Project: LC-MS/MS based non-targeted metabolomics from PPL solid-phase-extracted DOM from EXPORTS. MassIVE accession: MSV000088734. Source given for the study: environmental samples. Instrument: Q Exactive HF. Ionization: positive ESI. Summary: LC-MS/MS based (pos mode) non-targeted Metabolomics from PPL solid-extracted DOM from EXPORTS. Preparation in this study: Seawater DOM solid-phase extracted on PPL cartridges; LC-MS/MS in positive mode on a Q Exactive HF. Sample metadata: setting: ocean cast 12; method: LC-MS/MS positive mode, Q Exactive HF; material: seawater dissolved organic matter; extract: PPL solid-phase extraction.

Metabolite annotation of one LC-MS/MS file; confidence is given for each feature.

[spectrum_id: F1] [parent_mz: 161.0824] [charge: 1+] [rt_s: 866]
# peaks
{54.0346, 117} = C3H4N+
{67.0298, 91} = C3H3N2+
{68.0501, 420} = C4H6N+
{79.0297, 260} = C4H3N2+
{92.0500, 108} = C6H6N+
{93.0453, 703} = C5H5N2+
{95.0608, 188} = C5H7N2+
{96.0449, 251}
{119.0606, 164} = C7H7N2+
{120.0559, 796} = C6H6N3+
{121.0637, 269} = C6H7N3+•
{133.0649, 188} = C7H7N3+•
{134.0714, 224} = C7H8N3+
{161.0824, 1000} = C8H9N4+ (precursor)
Result: The ion is C8H9N4+. Estimated probability 1.00.

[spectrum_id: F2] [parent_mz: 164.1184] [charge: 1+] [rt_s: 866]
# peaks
{54.0345, 17}
{55.0551, 32} = C4H7+
{72.9377, 18}
{81.0451, 15}
{82.0657, 198} = C5H8N+
{90.9482, 13}
{113.9644, 49}
{122.0707, 11}
{123.0919, 518} = C7H11N2+
{131.9744, 25}
{164.1184, 1000} = C9H14N3+ (precursor)
Result: The ion is C9H14N3+. Estimated probability 1.00.

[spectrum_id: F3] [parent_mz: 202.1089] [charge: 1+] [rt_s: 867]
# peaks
{68.0501, 49} = C4H6N+
{73.8916, 21}
{76.0751, 26}
{93.0449, 68} = C5H5N2+
{95.0602, 24}
{119.9446, 120}
{120.0555, 105} = C6H6N3+
{121.0637, 41}
{128.1435, 38}
{129.1464, 37}
{134.0717, 36}
{161.0823, 1000} = C8H9N4+
{179.0934, 137}
{202.1084, 151} = C10H12N5+ (precursor)
Result: The ion is C10H12N5+. Estimated probability 0.99.

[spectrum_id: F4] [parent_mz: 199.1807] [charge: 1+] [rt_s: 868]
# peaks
{55.0549, 48} = C4H7+
{69.0704, 29}
{72.0450, 67} = C3H6NO+
{74.0971, 1000} = C4H12N+
{83.0860, 84} = C6H11+
{84.9602, 91}
{100.0761, 305} = C5H10NO+
{117.1023, 30}
{175.9568, 21}
{199.1809, 252} = C11H23N2O+ (precursor)
Result: C11H23N2O+; most likely C11H22N2O as [M+H]+. No structure assigned. Class: Organic carbonic acids and derivatives. Estimated probability 0.96.
Structure candidates for C11H22N2O [M+H]+, most likely first: 0.20 3-cyclohexyl-1,1-diethylurea, CCN(CC)C(=O)NC1CCCCC1 | 0.80 something else

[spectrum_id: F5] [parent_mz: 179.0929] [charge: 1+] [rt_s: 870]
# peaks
{56.0138, 74} = C2H2NO+
{68.0502, 82} = C4H6N+
{69.0452, 21}
{95.0609, 329} = C5H7N2+
{96.0561, 26}
{97.0402, 49} = C4H5N2O+
{110.0716, 43} = C5H8N3+
{120.0560, 54} = C6H6N3+
{137.0824, 1000} = C6H9N4+
{155.9745, 49}
{161.0822, 30}
{179.0925, 119} = C8H11N4O+ (precursor)
Result: The ion is C8H11N4O+. Estimated probability 1.00.

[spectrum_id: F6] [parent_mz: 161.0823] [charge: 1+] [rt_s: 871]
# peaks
{54.0346, 134} = C3H4N+
{67.0299, 109} = C3H3N2+
{68.0502, 398} = C4H6N+
{79.0297, 261} = C4H3N2+
{92.0501, 80} = C6H6N+
{93.0453, 764} = C5H5N2+
{95.0612, 185} = C5H7N2+
{96.0449, 258}
{119.0607, 166} = C7H7N2+
{120.0560, 831} = C6H6N3+
{121.0638, 304} = C6H7N3+•
{133.0650, 255}
{134.0715, 235} = C7H8N3+
{161.0825, 1000} = C8H9N4+ (precursor)
Result: The ion is C8H9N4+. Estimated probability 1.00.

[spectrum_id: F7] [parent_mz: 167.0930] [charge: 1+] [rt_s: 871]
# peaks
{59.0612, 33}
{82.0655, 31}
{84.0813, 39}
{85.0763, 29}
{109.0764, 99} = C6H9N2+
{110.0842, 28}
{111.0918, 48} = C6H11N2+
{115.9643, 29}
{117.9596, 30}
{122.0712, 43} = C6H8N3+
{124.0874, 35}
{125.0824, 1000} = C5H9N4+
{150.1024, 115}
{167.0927, 85} = C7H11N4O+ (precursor)
Result: C7H11N4O+; most likely C7H10N4O as [M+H]+. No structure assigned. Class: Organonitrogen compounds. Estimated probability 0.92.
Structure candidates for C7H10N4O [M+H]+, most likely first: 0.06 CC(=O)Nc1nc(C)nc(C)n1 (in silico) | 0.05 CC(=O)Nc1nnc(C)c(C)n1 (in silico) | 0.04 N-[6-(methylamino)pyrimidin-4-yl]acetamide, CNc1cc(NC(C)=O)ncn1 | 0.85 something else

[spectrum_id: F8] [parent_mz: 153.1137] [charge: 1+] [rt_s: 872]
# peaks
{68.0502, 39} = C4H6N+
{68.9434, 43}
{69.0453, 47} = C3H5N2+
{70.0658, 133} = C4H8N+
{72.0815, 86} = C4H10N+
{85.0767, 48} = C4H9N2+
{95.0609, 96} = C5H7N2+
{110.0717, 95} = C5H8N3+
{111.0798, 46}
{111.0920, 106} = C6H11N2+
{112.0873, 395} = C5H10N3+
{126.1028, 84} = C6H12N3+
{136.0871, 129} = C7H10N3+
{153.1136, 1000} = C7H13N4+ (precursor)
Result: The ion is C7H13N4+. Estimated probability 1.00.

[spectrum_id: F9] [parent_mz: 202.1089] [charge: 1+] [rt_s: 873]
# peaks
{68.0501, 39}
{93.0452, 35}
{100.1112, 28}
{119.0606, 31}
{119.9445, 91}
{120.0557, 122} = C6H6N3+
{126.0944, 28}
{134.0711, 51} = C7H8N3+
{161.0824, 1000} = C8H9N4+
{162.0894, 39}
{175.0985, 31}
{179.0924, 90}
{190.9860, 33}
{202.1086, 153} = C10H12N5+ (precursor)
Result: The ion is C10H12N5+. Estimated probability 1.00.

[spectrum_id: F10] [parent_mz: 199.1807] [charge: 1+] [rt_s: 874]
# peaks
{55.0549, 29}
{69.0704, 28}
{72.0451, 58} = C3H6NO+
{74.0971, 1000} = C4H12N+
{83.0860, 69} = C6H11+
{100.0761, 271} = C5H10NO+
{117.1026, 33}
{199.1808, 263} = C11H23N2O+ (precursor)
Result: C11H23N2O+; most likely C11H22N2O as [M+H]+. No structure assigned. Class: Organic carbonic acids and derivatives. Estimated probability 0.96.
Structure candidates for C11H22N2O [M+H]+, most likely first: 0.20 3-cyclohexyl-1,1-diethylurea, CCN(CC)C(=O)NC1CCCCC1 | 0.80 something else

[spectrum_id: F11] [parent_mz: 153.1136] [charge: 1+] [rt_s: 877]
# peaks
{68.9432, 111}
{70.0657, 129} = C4H8N+
{70.9424, 100}
{72.0814, 79} = C4H10N+
{82.9339, 117}
{95.0608, 105} = C5H7N2+
{111.0917, 147} = C6H11N2+
{111.9684, 84}
{112.0873, 412} = C5H10N3+
{118.9545, 82}
{126.1028, 102} = C6H12N3+
{129.9791, 95}
{136.0873, 163} = C7H10N3+
{153.1136, 1000} = C7H13N4+ (precursor)
Result: The ion is C7H13N4+. Estimated probability 0.95.

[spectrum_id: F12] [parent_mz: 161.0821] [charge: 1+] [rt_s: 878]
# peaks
{54.0346, 116} = C3H4N+
{67.0298, 93} = C3H3N2+
{68.0501, 480} = C4H6N+
{79.0297, 334} = C4H3N2+
{92.0500, 92} = C6H6N+
{93.0452, 766} = C5H5N2+
{95.0609, 199} = C5H7N2+
{96.0449, 264}
{111.0556, 91}
{119.0607, 186} = C7H7N2+
{120.0559, 958} = C6H6N3+
{121.0637, 261} = C6H7N3+•
{134.0714, 202} = C7H8N3+
{161.0823, 1000} = C8H9N4+ (precursor)
Result: The ion is C8H9N4+. Estimated probability 1.00.

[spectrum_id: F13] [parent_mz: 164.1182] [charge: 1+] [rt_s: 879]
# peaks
{54.0346, 15}
{55.0378, 11}
{55.0549, 32} = C4H7+
{82.0657, 215} = C5H8N+
{123.0919, 519} = C7H11N2+
{164.1184, 1000} = C9H14N3+ (precursor)
Result: The ion is C9H14N3+. Estimated probability 1.00.

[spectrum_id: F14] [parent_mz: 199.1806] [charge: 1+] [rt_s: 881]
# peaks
{55.0551, 41} = C4H7+
{69.0705, 26}
{72.0451, 84} = C3H6NO+
{73.0311, 25}
{74.0970, 1000} = C4H12N+
{76.8850, 22}
{83.0863, 101} = C6H11+
{100.0761, 291} = C5H10NO+
{117.1024, 41} = C5H13N2O+
{199.1806, 240} = C11H23N2O+ (precursor)
Result: C11H23N2O+; most likely C11H22N2O as [M+H]+. No structure assigned. Estimated probability 0.96.
Structure candidates for C11H22N2O [M+H]+, most likely first: 0.20 3-cyclohexyl-1,1-diethylurea, CCN(CC)C(=O)NC1CCCCC1 | 0.80 something else

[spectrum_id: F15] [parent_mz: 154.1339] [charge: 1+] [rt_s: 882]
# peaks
{55.0549, 21} = C4H7+
{57.0454, 372} = C2H5N2+
{57.0705, 76} = C4H9+
{72.0449, 88}
{81.0697, 18} = C6H9+
{96.0811, 65} = C6H10N+
{98.0717, 259} = C4H8N3+
{111.0919, 35} = C6H11N2+
{112.0514, 20}
{113.0712, 22}
{113.1076, 185} = C6H13N2+
{154.1340, 1000} = C8H16N3+ (precursor)
Result: The ion is C8H16N3+. Estimated probability 1.00.

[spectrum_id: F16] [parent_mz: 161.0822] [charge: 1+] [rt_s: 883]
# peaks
{54.0345, 151} = C3H4N+
{67.0297, 98} = C3H3N2+
{68.0501, 514} = C4H6N+
{69.0454, 103} = C3H5N2+
{79.0297, 267} = C4H3N2+
{92.0500, 113} = C6H6N+
{93.0452, 858} = C5H5N2+
{95.0609, 218} = C5H7N2+
{96.0448, 291}
{119.0606, 210} = C7H7N2+
{120.0558, 957} = C6H6N3+
{121.0636, 291} = C6H7N3+•
{134.0713, 223} = C7H8N3+
{161.0822, 1000} = C8H9N4+ (precursor)
Result: The ion is C8H9N4+. Estimated probability 1.00.

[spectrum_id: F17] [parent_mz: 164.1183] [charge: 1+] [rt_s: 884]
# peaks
{55.0549, 29} = C4H7+
{82.0657, 202} = C5H8N+
{123.0919, 525} = C7H11N2+
{164.1183, 1000} = C9H14N3+ (precursor)
Result: The ion is C9H14N3+. Estimated probability 1.00.

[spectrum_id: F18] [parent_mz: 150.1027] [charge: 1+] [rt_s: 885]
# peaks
{67.0298, 227} = C3H3N2+
{68.0269, 33}
{68.0331, 135}
{68.0501, 93} = C4H6N+
{109.0764, 685} = C6H9N2+
{150.1027, 1000} = C8H12N3+ (precursor)
Result: The ion is C8H12N3+. Estimated probability 1.00.

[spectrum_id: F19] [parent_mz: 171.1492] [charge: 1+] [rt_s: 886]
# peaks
{55.0549, 109} = C4H7+
{64.0341, 21}
{72.0451, 886} = C3H6NO+
{83.0862, 264} = C6H11+
{89.0715, 1000} = C3H9N2O+
{91.0578, 38}
{130.0680, 31}
{171.1494, 843} = C9H19N2O+ (precursor)
Result: C9H19N2O+; most likely C9H18N2O as [M+H]+. No structure assigned. Estimated probability 0.90.
Structure candidates for C9H18N2O [M+H]+, most likely first: 0.14 3-Cyclohexyl-1,1-dimethylurea, CN(C)C(=O)NC1CCCCC1 | 0.86 something else

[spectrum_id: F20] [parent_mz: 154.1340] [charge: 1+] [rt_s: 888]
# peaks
{52.0829, 9}
{55.0551, 24} = C4H7+
{57.0455, 239} = C2H5N2+
{57.0707, 37} = C4H9+
{57.0735, 9}
{59.0611, 10} = C2H7N2+
{72.0448, 10}
{72.0813, 28} = C4H10N+
{83.0561, 9}
{96.0813, 55} = C6H10N+
{98.0718, 127} = C4H8N3+
{113.1078, 181} = C6H13N2+
{127.0434, 9}
{154.1340, 1000} = C8H16N3+ (precursor)
Result: The ion is C8H16N3+. Estimated probability 1.00.
